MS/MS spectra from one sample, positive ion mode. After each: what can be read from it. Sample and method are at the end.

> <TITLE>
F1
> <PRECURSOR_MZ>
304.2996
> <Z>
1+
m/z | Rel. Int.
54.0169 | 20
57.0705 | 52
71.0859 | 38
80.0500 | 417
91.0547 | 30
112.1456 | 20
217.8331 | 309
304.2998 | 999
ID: Cetylpyridinium, CCCCCCCCCCCCCCCC[n+]1ccccc1 or a close isomer (C21H38N, [M]+). Likely class: Pyridines and derivatives. Observed at 423 s.
Chance of each structure for C21H38N [M]+: Cetylpyridinium, CCCCCCCCCCCCCCCC[n+]1ccccc1: 92%; other: 8%

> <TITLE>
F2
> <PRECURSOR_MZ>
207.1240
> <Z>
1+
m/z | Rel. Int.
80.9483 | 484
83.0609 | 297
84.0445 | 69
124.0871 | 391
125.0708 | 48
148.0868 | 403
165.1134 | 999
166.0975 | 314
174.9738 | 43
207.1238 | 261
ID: Composition C10H15N4O+; not identified further. Observed at 439 s.

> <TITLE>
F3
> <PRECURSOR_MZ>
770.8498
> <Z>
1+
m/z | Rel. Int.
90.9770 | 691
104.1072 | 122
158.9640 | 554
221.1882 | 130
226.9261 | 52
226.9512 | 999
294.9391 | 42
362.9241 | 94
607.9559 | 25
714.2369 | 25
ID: Not annotated. Observed at 444 s.

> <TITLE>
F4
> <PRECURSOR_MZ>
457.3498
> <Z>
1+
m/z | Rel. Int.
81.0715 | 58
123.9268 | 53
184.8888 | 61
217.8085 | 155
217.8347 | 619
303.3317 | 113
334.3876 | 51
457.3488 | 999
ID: Not annotated. Observed at 449 s.

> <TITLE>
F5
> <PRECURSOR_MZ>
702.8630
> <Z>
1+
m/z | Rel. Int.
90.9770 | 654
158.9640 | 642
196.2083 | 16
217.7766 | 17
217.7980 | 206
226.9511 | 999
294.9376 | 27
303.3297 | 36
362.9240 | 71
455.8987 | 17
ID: No annotation. Observed at 454 s.

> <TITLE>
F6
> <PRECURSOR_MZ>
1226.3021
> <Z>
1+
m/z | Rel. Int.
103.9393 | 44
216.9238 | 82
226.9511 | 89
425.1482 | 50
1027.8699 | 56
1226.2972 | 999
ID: Not annotated. Observed at 461 s.

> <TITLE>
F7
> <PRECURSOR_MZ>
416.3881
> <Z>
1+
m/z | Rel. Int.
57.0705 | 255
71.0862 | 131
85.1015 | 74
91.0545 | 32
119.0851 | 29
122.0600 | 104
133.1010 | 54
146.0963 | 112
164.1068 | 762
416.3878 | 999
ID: Likely formula C28H49NO ([M+H]+, ion C28H50NO+). Observed at 467 s.

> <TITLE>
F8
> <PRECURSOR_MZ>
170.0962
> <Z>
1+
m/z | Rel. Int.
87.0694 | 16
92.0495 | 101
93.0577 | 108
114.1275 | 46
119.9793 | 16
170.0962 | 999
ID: Composition C12H12N+; not identified further. Likely class: Benzene and substituted derivatives. Observed at 469 s.

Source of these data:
Organism: Escherichia coli
Acquired on: Q Exactive HF
Preparation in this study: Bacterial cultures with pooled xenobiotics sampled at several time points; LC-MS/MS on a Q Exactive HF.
Run details: time: time point 0; method: Q Exactive HF
Study: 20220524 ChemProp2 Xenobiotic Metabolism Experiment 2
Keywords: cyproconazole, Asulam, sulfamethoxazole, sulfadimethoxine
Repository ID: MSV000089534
